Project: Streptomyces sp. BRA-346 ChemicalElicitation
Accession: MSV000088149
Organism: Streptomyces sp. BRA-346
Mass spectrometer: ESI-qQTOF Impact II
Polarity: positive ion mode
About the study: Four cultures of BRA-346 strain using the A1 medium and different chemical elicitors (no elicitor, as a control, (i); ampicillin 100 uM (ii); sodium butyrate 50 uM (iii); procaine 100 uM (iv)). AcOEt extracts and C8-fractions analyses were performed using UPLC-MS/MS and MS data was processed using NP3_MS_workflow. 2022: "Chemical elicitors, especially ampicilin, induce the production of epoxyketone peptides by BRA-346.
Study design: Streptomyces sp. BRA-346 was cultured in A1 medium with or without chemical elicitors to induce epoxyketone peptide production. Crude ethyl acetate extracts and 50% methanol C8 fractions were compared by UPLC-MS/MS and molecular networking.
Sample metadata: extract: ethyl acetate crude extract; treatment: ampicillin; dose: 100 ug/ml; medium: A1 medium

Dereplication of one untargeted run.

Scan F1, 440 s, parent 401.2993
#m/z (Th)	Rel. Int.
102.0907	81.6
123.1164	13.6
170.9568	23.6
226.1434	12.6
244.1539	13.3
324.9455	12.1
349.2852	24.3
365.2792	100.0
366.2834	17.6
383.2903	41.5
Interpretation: Likely formula C21H40N2O5 ([M+H]+, ion C21H41N2O5+).

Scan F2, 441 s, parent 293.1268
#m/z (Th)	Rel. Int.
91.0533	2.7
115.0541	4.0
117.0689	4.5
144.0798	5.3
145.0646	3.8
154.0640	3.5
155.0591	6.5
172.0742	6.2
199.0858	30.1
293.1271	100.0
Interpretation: Likely formula C18H16N2O2 ([M+H]+, ion C18H17N2O2+). Class: Phenols.
Chance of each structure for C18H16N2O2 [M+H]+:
- 4-({5-[(4-hydroxyphenyl)methyl]pyrazin-2-yl}methyl)phenol, Oc1ccc(Cc2cnc(Cc3ccc(O)cc3)cn2)cc1 0.53
- Lentzeacin C, Oc1ccc(Cc2cncc(Cc3ccc(O)cc3)n2)cc1 0.04
- something else 0.43

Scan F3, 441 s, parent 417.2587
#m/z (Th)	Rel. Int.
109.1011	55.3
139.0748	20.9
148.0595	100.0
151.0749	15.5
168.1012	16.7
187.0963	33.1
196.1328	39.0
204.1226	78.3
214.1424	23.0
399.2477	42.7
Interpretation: Fragments: 399.2477 C20H35N2O6+, 204.1226 C9H18NO4+, 196.1328 C11H18NO2+, 187.0963 C9H15O4+, 148.0595 C5H10NO4+, 109.1011 C8H13+. Likely formula C20H36N2O7 ([M+H]+, ion C20H37N2O7+). Class: Carboxylic acids and derivatives.

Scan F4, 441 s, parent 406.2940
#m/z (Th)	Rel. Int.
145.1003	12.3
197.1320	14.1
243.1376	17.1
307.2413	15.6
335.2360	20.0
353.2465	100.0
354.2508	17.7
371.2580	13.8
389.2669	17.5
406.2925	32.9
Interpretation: Main product ions: 353.2465 C24H33O2+, 335.2360 C24H31O+. Ion formula C24H40NO4+; adduct and structure open. Class: Steroids and steroid derivatives.

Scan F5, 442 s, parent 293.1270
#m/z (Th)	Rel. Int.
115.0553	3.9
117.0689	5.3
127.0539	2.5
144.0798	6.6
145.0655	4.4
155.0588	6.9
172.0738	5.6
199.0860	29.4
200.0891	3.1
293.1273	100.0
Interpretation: Peaks explained: 199.0860 C12H11N2O+, 155.0588 C10H7N2+. Likely formula C18H16N2O2 ([M+H]+, ion C18H17N2O2+). Class: Phenols.
Chance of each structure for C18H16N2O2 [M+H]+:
- 4-({5-[(4-hydroxyphenyl)methyl]pyrazin-2-yl}methyl)phenol, Oc1ccc(Cc2cnc(Cc3ccc(O)cc3)cn2)cc1 0.53
- Lentzeacin C, Oc1ccc(Cc2cncc(Cc3ccc(O)cc3)n2)cc1 0.04
- something else 0.43

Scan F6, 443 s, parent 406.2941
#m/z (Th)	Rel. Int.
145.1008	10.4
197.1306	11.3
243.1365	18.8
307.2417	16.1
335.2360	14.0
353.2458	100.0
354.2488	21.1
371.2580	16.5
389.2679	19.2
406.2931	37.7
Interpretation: Ion formula C24H40NO4+; adduct and structure open. Class: Steroids and steroid derivatives.

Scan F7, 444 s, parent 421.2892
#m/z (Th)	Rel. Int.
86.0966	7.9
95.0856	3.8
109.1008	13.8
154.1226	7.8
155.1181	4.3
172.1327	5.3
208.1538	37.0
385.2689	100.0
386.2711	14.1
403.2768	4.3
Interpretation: Likely formula C20H40N2O7 ([M+H]+, ion C20H41N2O7+). Class: Carboxylic acids and derivatives.

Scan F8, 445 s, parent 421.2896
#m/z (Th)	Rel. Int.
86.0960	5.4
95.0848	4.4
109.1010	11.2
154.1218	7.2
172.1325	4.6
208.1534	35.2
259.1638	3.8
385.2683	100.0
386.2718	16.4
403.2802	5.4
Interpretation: Main product ions: 385.2683 C20H37N2O5+, 208.1534 C9H22NO4+, 109.1010 C8H13+. Likely formula C20H40N2O7 ([M+H]+, ion C20H41N2O7+). Class: Carboxylic acids and derivatives.

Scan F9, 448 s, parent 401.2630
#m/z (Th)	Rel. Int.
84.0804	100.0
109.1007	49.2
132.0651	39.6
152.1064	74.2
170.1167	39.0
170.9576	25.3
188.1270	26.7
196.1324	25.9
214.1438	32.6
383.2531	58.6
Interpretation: Peaks explained: 152.1064 C9H14NO+, 84.0804 C5H10N+. Likely formula C20H36N2O6 ([M+H]+, ion C20H37N2O6+). Class: Carboxylic acids and derivatives.
Chance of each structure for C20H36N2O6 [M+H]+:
- C=C(C)CC(NC(=O)C(CO)NC(=O)CCCCC(C)C)C(O)C1(CO)CO1 (in silico) 0.19
- something else 0.81

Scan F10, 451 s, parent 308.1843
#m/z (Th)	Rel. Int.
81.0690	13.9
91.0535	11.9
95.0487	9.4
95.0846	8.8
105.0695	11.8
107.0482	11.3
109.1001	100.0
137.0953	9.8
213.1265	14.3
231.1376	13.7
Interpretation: Fragments: 231.1376 C15H19O2+, 213.1265 C15H17O+, 109.1001 C8H13+, 105.0695 C8H9+, 91.0535 C7H7+, 81.0690 C6H9+. Ion formula C17H26NO4+; adduct and structure open.

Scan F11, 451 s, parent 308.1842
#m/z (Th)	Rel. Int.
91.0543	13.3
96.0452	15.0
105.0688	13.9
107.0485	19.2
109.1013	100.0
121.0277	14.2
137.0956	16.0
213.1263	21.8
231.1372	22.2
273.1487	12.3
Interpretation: Ion formula C17H26NO4+; adduct and structure open.

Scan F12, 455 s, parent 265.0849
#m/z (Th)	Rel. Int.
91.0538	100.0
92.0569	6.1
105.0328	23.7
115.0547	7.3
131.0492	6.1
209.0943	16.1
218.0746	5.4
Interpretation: Tentative composition C17H13O3+.

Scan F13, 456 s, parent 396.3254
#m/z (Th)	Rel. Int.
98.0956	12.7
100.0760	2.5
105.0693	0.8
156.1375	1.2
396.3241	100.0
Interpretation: Ion formula C27H42NO+; adduct and structure open.
Chance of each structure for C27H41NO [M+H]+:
- CC1CCC(C(C)C2(C)CCC3C2=CCC2C3CC=C3C=C(O)CCC32C)NC1 0.09
- CC1CCC2C(C)C3CCC4C(=C3CN2C1)CC1C4CC=C2CC(O)CCC21C (in silico) 0.05
- something else 0.86

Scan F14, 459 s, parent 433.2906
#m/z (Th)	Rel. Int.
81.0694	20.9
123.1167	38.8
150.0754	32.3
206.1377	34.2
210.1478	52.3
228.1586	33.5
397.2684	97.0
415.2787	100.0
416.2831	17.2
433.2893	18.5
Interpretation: Fragment formulas: 415.2787 C21H39N2O6+, 397.2684 C21H37N2O5+, 210.1478 C12H20NO2+, 123.1167 C9H15+. Ion formula C21H41N2O7+; adduct and structure open.

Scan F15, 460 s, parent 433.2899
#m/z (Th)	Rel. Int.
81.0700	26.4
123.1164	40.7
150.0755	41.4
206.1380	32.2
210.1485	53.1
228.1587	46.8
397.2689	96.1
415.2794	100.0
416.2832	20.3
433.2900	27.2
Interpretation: Fragments: 415.2794 C21H39N2O6+, 397.2689 C21H37N2O5+, 228.1587 C12H22NO3+, 210.1485 C12H20NO2+, 150.0755 C5H12NO4+, 123.1164 C9H15+. Ion formula C21H41N2O7+; adduct and structure open.

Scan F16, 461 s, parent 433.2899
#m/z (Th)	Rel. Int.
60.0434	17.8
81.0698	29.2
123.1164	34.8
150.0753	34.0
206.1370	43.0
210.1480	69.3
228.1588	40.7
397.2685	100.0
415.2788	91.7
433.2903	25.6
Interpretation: Ion formula C21H41N2O7+; adduct and structure open.

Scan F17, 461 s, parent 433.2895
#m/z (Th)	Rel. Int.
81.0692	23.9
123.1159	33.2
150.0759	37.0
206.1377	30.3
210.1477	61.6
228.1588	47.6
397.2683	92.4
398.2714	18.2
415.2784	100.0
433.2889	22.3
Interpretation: Assigned ions: 415.2784 C21H39N2O6+, 397.2683 C21H37N2O5+, 210.1477 C12H20NO2+. Ion formula C21H41N2O7+; adduct and structure open.

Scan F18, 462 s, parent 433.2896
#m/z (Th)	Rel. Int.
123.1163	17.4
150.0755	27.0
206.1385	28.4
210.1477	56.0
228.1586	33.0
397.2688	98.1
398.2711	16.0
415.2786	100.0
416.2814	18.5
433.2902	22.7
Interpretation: Ion formula C21H41N2O7+; adduct and structure open.

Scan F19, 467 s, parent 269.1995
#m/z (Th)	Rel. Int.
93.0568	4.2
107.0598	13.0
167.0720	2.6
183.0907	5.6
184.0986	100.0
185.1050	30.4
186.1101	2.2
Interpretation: Assigned ions: 183.0907 C12H11N2+, 107.0598 C6H7N2+. [M+H]+ of C18H24N2: 6PPD, CC(C)CC(C)Nc1ccc(Nc2ccccc2)cc1. Class: Organonitrogen compounds.
Chance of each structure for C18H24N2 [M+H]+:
- 6PPD, CC(C)CC(C)Nc1ccc(Nc2ccccc2)cc1 0.96
- something else 0.04

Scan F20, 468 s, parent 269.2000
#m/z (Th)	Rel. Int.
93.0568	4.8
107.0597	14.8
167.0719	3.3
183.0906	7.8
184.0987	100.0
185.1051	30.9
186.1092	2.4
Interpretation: [M+H]+ of C18H24N2: 6PPD, CC(C)CC(C)Nc1ccc(Nc2ccccc2)cc1.
Chance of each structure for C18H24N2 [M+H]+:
- 6PPD, CC(C)CC(C)Nc1ccc(Nc2ccccc2)cc1 0.96
- something else 0.04

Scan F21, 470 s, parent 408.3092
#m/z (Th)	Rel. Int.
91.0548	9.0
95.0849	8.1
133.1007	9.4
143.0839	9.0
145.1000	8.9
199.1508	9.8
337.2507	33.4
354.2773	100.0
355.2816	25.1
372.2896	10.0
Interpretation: Assigned ions: 354.2773 C24H36NO+, 337.2507 C24H33O+. Level 3: related to the [M+H]+ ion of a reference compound, CC(C)CNC(=O)CCC(C)C1CCC2C3C(O)CC4CC(O)CCC4(C)C3CC(O)C12C, with -C4H8 (-56.0626 Da). Ion C24H42NO4+, neutral C24H41NO4. Treat the relationship as a lead only.

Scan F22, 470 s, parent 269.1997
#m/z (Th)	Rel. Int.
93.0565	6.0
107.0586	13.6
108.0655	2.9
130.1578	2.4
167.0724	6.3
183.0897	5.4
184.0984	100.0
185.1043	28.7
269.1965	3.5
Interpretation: [M+H]+ of C18H24N2: 6PPD, CC(C)CC(C)Nc1ccc(Nc2ccccc2)cc1.
Chance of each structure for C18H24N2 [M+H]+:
- 6PPD, CC(C)CC(C)Nc1ccc(Nc2ccccc2)cc1 0.95
- something else 0.05

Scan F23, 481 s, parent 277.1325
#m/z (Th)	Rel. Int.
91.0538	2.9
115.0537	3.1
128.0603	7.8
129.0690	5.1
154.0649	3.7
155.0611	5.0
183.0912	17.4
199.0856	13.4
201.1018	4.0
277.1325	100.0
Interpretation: Fragments: 199.0856 C12H11N2O+, 183.0912 C12H11N2+, 129.0690 C10H9+. Ion formula C18H17N2O+; adduct and structure open.

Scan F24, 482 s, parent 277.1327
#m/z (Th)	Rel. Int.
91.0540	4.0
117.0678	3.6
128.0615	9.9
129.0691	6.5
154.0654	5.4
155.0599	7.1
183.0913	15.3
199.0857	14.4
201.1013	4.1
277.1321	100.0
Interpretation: Ion formula C18H17N2O+; adduct and structure open.

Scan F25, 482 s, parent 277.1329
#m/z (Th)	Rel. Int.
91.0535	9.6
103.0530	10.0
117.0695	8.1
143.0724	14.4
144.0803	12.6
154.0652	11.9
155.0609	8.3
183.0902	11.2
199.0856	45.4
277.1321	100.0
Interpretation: Ion formula C18H17N2O+; adduct and structure open. Class: Diazines.

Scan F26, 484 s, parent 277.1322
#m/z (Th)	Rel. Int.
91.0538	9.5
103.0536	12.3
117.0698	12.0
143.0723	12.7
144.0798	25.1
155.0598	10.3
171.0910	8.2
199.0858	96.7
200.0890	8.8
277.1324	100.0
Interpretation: Assigned ions: 199.0858 C12H11N2O+, 144.0798 C10H10N+, 117.0698 C9H9+, 103.0536 C8H7+. Ion formula C18H17N2O+; adduct and structure open.

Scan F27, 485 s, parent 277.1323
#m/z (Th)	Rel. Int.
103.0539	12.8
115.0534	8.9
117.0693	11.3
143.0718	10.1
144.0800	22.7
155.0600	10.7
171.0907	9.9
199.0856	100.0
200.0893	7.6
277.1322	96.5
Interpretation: Ion formula C18H17N2O+; adduct and structure open. Class: Diazines.

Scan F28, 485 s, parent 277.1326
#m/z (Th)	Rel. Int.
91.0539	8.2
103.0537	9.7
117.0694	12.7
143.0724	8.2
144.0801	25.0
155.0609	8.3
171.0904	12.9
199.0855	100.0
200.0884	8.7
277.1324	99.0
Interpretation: Ion formula C18H17N2O+; adduct and structure open. Class: Diazines.

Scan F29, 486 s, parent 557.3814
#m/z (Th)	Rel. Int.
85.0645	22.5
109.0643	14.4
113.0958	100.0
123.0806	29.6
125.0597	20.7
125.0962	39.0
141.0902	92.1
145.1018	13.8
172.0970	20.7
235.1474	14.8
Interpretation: Assigned ions: 141.0902 C8H13O2+, 125.0962 C8H13O+, 125.0597 C7H9O2+, 123.0806 C8H11O+, 113.0958 C7H13O+, 85.0645 C5H9O+. Ion formula C34H53O6+; adduct and structure open.

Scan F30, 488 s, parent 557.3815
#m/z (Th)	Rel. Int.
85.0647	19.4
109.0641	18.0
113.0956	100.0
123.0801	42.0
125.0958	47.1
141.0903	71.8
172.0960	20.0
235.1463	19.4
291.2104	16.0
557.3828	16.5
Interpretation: Assigned ions: 141.0903 C8H13O2+, 125.0958 C8H13O+, 123.0801 C8H11O+, 113.0956 C7H13O+. Ion formula C34H53O6+; adduct and structure open.

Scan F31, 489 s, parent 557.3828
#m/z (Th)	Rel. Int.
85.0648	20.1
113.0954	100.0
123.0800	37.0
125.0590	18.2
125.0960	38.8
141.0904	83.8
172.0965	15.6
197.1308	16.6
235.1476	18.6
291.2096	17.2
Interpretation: Ion formula C34H53O6+; adduct and structure open.

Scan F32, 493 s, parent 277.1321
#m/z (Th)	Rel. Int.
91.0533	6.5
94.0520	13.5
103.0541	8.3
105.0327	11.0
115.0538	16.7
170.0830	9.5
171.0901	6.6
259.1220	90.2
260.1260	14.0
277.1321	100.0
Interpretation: Fragments: 259.1220 C18H15N2+, 115.0538 C9H7+. Ion formula C18H17N2O+; adduct and structure open.

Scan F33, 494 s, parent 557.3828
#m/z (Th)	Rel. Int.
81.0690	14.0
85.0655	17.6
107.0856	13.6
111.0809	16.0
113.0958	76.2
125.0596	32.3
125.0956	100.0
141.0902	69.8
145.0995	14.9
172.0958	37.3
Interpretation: Ion formula C34H53O6+; adduct and structure open.

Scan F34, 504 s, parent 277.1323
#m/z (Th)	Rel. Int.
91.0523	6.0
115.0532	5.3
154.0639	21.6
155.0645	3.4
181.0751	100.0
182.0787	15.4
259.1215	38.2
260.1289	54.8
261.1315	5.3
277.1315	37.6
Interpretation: Ion formula C18H17N2O+; adduct and structure open.

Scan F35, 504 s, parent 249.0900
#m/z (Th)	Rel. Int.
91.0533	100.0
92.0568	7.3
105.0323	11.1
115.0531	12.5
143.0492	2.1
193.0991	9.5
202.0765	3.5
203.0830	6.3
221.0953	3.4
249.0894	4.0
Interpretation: Ion formula C17H13O2+; adduct and structure open.
Chance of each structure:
- 5-benzylidene-4-phenylfuran-2-one, O=C1C=C(c2ccccc2)C(=Cc2ccccc2)O1 as [M+H]+ 0.10
- 5-phenyl-3-(phenylmethylene)furan-2(3H)-one, O=C1OC(c2ccccc2)=CC1=Cc1ccccc1 as [M+H]+ 0.09
- 5-benzylidene-3-phenylfuran-2-one, O=C1OC(=Cc2ccccc2)C=C1c1ccccc1 as [M+H]+ 0.05
- microperfuranone, O=C1OC(O)C(Cc2ccccc2)=C1c1ccccc1 as [M+H-H2O]+ 0.03
- something else 0.73

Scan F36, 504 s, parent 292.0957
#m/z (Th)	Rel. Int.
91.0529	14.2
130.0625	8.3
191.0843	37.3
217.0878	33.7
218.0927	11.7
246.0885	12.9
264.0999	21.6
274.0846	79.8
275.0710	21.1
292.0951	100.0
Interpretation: Likely formula C18H13NO3 ([M+H]+, ion C18H14NO3+).

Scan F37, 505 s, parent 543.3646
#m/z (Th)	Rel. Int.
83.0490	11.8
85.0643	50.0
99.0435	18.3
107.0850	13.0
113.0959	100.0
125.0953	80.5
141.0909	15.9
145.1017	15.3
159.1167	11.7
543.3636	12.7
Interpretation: Fragment formulas: 125.0953 C8H13O+, 113.0959 C7H13O+. Ion formula C33H51O6+; adduct and structure open.

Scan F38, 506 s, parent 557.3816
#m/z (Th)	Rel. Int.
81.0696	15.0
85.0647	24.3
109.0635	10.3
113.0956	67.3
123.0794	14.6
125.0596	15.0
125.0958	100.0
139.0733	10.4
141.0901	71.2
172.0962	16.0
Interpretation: Ion formula C34H53O6+; adduct and structure open.
